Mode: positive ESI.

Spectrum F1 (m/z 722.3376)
strong (>30%): 360.190 263.140 [C14H19N2O3+] 245.127 217.133 [C13H17N2O+] 136.076 [C8H10NO+]
medium (5-30%): 523.251 461.213 460.205 408.187 364.155 363.153 361.192 261.123 [C14H17N2O3+] 246.128 233.126 230.112 229.154 [C11H21N2O3+] 218.137 200.093 183.147 120.081 [C8H10N+] 116.071 [C5H10NO2+]
Call: C37H48N5O10+; most likely C37H47N5O10 as [M+H]+. No structure assigned. (p = 0.95). Retention 4.2 min.

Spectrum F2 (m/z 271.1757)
strong (>30%): 271.177 [C12H23N4O3+ precursor] 228.174 130.065 [C9H8N+ (loss of C3H15N3O3)] 129.102 [C6H13N2O+ (loss of C6H10N2O2)] 127.087 [C6H11N2O+ (loss of C6H12N2O2)] 112.085 [C5H10N3+ (loss of C7H13NO3)] 84.081 [C5H10N+ (loss of C7H13N3O3)]
medium (5-30%): 254.152 [C12H20N3O3+ (loss of NH3)] 218.143 175.117 168.096 165.103 [C9H13N2O+ (loss of C3H10N2O2)] 158.090 157.077 [C10H9N2+ (loss of C2H14N2O3)] 153.096 143.014 120.077 [C3H10N3O2+ (loss of C9H13NO)] 116.070 [C5H10NO2+ (loss of C7H13N3O)] 113.091 110.071 [C5H8N3+ (loss of C7H15NO3)] 96.080 [C6H10N+ (loss of C6H13N3O3)] 86.096 [C5H12N+ (loss of C7H11N3O3)]
Call: Ion C12H23N4O3+; neutral C12H22N4O3, RDBE 4; structure open. Retention 2.0 min.

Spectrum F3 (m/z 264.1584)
strong (>30%): 120.081 [C8H10N+ (loss of C7H12O3)]
medium (5-30%): 166.086 [C9H12NO2+ (loss of C6H10O)] 131.050 [C9H7O+ (loss of C6H15NO2)] 121.083 105.066 103.055 [C8H7+ (loss of C7H15NO3)]
weak (<5%): 152.102 105.035 [C7H5O+ (loss of C8H17NO2)] 84.079 [C5H10N+ (loss of C10H12O3)]
Call: C15H22NO3+; most likely C15H21NO3 as [M+H]+. No structure assigned. (p = 0.98). Retention 4.9 min.
Chance of each structure for C15H21NO3 [M+H]+: Phe-C6:0, CCCCCC(=O)NC(Cc1ccccc1)C(=O)O (0.21); 2-(4-methylpentanoylamino)-3-phenylpropanoic acid, CC(C)CCC(=O)NC(Cc1ccccc1)C(=O)O (0.18); other (0.61)

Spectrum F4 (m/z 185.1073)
strong (>30%): 185.107 [C12H13N2+ precursor] 183.091 170.082 169.076 [C11H9N2+ (loss of CH4)] 115.053 [C9H7+ (loss of C3H6N2)]
medium (5-30%): 168.078 167.073 144.080 [C10H10N+ (loss of C2H3N)] 143.072 141.070 [C11H9+ (loss of CH4N2)] 130.064 [C9H8N+ (loss of C3H5N)] 125.070 117.070 [C9H9+ (loss of C3H4N2)] 116.056 108.068 107.060 [C6H7N2+ (loss of C6H6)] 105.072 [C8H9+ (loss of C4H4N2)] 103.054 [C8H7+ (loss of C4H6N2)] 91.054 [C7H7+ (loss of C5H6N2)]
weak (<5%): 158.095 [C11H12N+ (loss of HCN)] 155.061 [C10H7N2+ (loss of C2H6)] 132.077
Call: C12H13N2+; most likely C12H12N2 as [M+H]+. No structure assigned. (p = 0.94). Retention 4.5 min.
Chance of each structure for C12H12N2 [M+H]+: 2-benzyl-5-methylpyrazine, Cc1cnc(Cc2ccccc2)cn1 (0.20); 2-benzyl-3-methylpyrazine, Cc1nccnc1Cc1ccccc1 (0.16); 2-benzyl-6-methylpyrazine, Cc1cncc(Cc2ccccc2)n1 (0.03); other (0.61)

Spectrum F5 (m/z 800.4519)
strong (>30%): 474.279 473.274
medium (5-30%): 800.452 [C40H62N7O10+ precursor] 572.336 475.267 363.171 362.182 360.187 344.173 326.203 [C11H28N5O6+] 263.140 245.129 [C14H17N2O2+] 244.128 230.113 229.152 [C11H21N2O3+] 229.120 217.135 [C13H17N2O+] 211.143 [C11H19N2O2+] 200.138 195.112 183.148 116.071 [C5H10NO2+]
Call: C40H62N7O10+; most likely C40H61N7O10 as [M+H]+. No structure assigned. (p = 0.94). Retention 4.2 min.

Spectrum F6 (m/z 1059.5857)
strong (>30%): 530.297 229.155 [C11H21N2O3+]
medium (5-30%): 531.300 376.222 302.149 230.157 155.082 [C7H11N2O2+]
weak (<5%): 532.302 399.201
Call: Composition C54H79N10O12+; not identified further. (p = 0.98). Retention 3.7 min.

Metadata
Source given for the study: environmental samples
MS platform: maXis
Preparation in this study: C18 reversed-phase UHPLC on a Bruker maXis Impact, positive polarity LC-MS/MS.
Material: bacterial isolate
Setting: cave
Study: Cave Bacteria Metabolic Profiling
Accession: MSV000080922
